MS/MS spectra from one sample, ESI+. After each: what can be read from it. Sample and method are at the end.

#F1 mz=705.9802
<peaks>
m/z 644.007 (I 100) C19H22FKO19S+•
m/z 705.978 (I 34) precursor
m/z 645.013 (I 18)
m/z 602.019 (I 18) C17H22FKNO17S+
m/z 622.028 (I 9) C19H21KNO20+ loss of HFS2
m/z 603.040 (I 7)
m/z 405.329 (I 7)
m/z 498.790 (I 7)
m/z 626.773 (I 6)
m/z 604.045 (I 6) C18H22NO20S+
m/z 514.238 (I 6)
m/z 563.275 (I 6)
m/z 404.381 (I 6)
m/z 503.249 (I 6)
m/z 298.156 (I 5)
m/z 538.005 (I 5)
m/z 602.999 (I 5)
m/z 640.743 (I 5)
m/z 401.006 (I 5)
m/z 539.816 (I 5)
m/z 479.808 (I 5) C2FKNO20S2+
m/z 599.911 (I 5)
m/z 647.003 (I 5)
m/z 202.059 (I 5)
m/z 637.996 (I 5)
m/z 579.119 (I 5)
m/z 673.085 (I 5)
m/z 374.682 (I 5)
</peaks>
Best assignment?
Formula only (level 4): C19H22FNO20S2, [M+K]+. Retention time: 1.2 min.

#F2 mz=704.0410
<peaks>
m/z 644.011 (I 100) C23H26BrKO14+•
m/z 602.022 (I 39) C22H25BrFKO11+•
m/z 645.022 (I 19) C23H27BrKO14+ loss of C2H2FN
m/z 457.832 (I 15)
m/z 603.007 (I 15) C21H25BrKO13+
m/z 582.028 (I 15) C20H22BrFNO13+
m/z 342.835 (I 13) CH2BrFKO12+
m/z 646.016 (I 13)
m/z 84.911 (I 12)
m/z 512.423 (I 12)
m/z 453.863 (I 12)
m/z 686.067 (I 11)
m/z 332.868 (I 10)
m/z 428.850 (I 10)
m/z 472.857 (I 10)
m/z 313.204 (I 10)
m/z 368.902 (I 10)
m/z 546.985 (I 10)
m/z 643.926 (I 10)
m/z 537.375 (I 9)
m/z 573.764 (I 9)
m/z 420.440 (I 9)
m/z 437.471 (I 9)
m/z 483.752 (I 9)
m/z 678.034 (I 9)
m/z 504.730 (I 9)
m/z 604.717 (I 9)
m/z 490.324 (I 9)
</peaks>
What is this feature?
The ion is best explained as C25H29BrFKNO14+. Retention time: 1.5 min.

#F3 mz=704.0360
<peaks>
m/z 644.009 (I 100) C16H17F3N3O19S+ loss of C2H4O2
m/z 129.103 (I 21) C6H13N2O+
m/z 121.081 (I 15)
m/z 602.025 (I 13)
m/z 120.078 (I 12)
m/z 390.440 (I 11)
m/z 93.048 (I 11) C2H9N2S+
m/z 223.083 (I 11)
m/z 358.191 (I 11)
m/z 183.145 (I 10)
m/z 550.496 (I 10)
m/z 230.112 (I 10)
m/z 446.319 (I 10)
m/z 645.011 (I 10)
m/z 173.134 (I 9) C10H18FO+
m/z 176.111 (I 9) C8H18NOS+
m/z 611.477 (I 9)
m/z 186.086 (I 9)
m/z 337.147 (I 9)
m/z 145.097 (I 9) C6H13N2O2+
m/z 632.748 (I 9)
m/z 85.086 (I 9)
m/z 445.081 (I 9)
m/z 627.827 (I 9)
m/z 120.854 (I 9)
m/z 200.097 (I 9)
m/z 294.171 (I 9)
m/z 438.271 (I 9)
</peaks>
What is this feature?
Formula C18H20F3N3O21S ([M+H]+), rings plus double bonds: 9. No structure assigned. Retention time: 3.8 min.

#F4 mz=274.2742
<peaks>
m/z 274.274 (I 100) precursor
m/z 256.263 (I 28) C16H34NO+ loss of H2O
m/z 106.086 (I 10) C4H12NO2+
m/z 102.090 (I 8)
m/z 257.269 (I 8)
m/z 88.075 (I 7) C4H10NO+
m/z 230.248 (I 7) C14H32NO+ loss of C2H4O
m/z 234.961 (I 4)
m/z 228.231 (I 4) C14H30NO+ loss of C2H6O
m/z 99.987 (I 3)
m/z 153.949 (I 3)
m/z 269.914 (I 3)
m/z 212.940 (I 3)
m/z 233.946 (I 3)
m/z 186.061 (I 3)
m/z 212.240 (I 3)
m/z 261.902 (I 3)
m/z 188.963 (I 2)
m/z 222.894 (I 2)
m/z 216.938 (I 2)
m/z 239.938 (I 2)
m/z 168.924 (I 2)
m/z 174.027 (I 2)
m/z 202.053 (I 2)
m/z 105.073 (I 2)
m/z 186.971 (I 2)
m/z 266.958 (I 2)
m/z 244.945 (I 2)
</peaks>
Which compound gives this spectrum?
Composition C16H36NO2+; not identified further. Estimated probability 0.99. Retention time: 5.3 min.
Possible structures (probability): Palmitic acid, CCCCCCCCCCCCCCCC(=O)O as [M+NH4]+: 30% | Lauryldiethanolamine, CCCCCCCCCCCCN(CCO)CCO as [M+H]+: 19% | Methyl pentadecanoate, CCCCCCCCCCCCCCC(=O)OC as [M+NH4]+: 5% | something else: 46%

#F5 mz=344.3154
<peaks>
m/z 283.263 (I 100) C18H35O2+ loss of C2H7NO
m/z 106.087 (I 49) C4H12NO2+
m/z 88.074 (I 20)
m/z 344.317 (I 13) precursor
m/z 204.019 (I 12)
m/z 301.206 (I 12)
m/z 284.269 (I 11)
m/z 85.100 (I 11) C6H13+
m/z 136.047 (I 11)
m/z 93.069 (I 10) C7H9+
m/z 200.902 (I 10)
m/z 207.083 (I 10)
m/z 297.299 (I 10)
m/z 148.939 (I 10)
m/z 261.931 (I 10)
m/z 285.109 (I 10)
m/z 57.014 (I 9)
m/z 284.900 (I 9)
m/z 277.006 (I 9)
m/z 265.936 (I 9)
m/z 326.296 (I 9)
m/z 105.034 (I 9)
m/z 323.108 (I 9)
m/z 186.135 (I 8)
m/z 277.884 (I 8)
m/z 201.162 (I 8)
m/z 281.141 (I 8)
m/z 174.070 (I 8)
</peaks>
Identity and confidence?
Composition C20H42NO3+; not identified further. Estimated probability 0.95. Retention time: 6.7 min.
Possible structures for C20H41NO3 [M+H]+ (probability): N,N-bis(2-hydroxyethyl)hexadecanamide, CCCCCCCCCCCCCCCC(=O)N(CCO)CCO: 38% | 2-(2-aminoethoxy)ethyl hexadecanoate, CCCCCCCCCCCCCCCC(=O)OCCOCCN: 4% | something else: 58%

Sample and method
Instrument: maXis
Method: C18 reversed phase, positive mode, maXis Impact
Run type: blank
Project: Metabolome vs Metagenome Project
MassIVE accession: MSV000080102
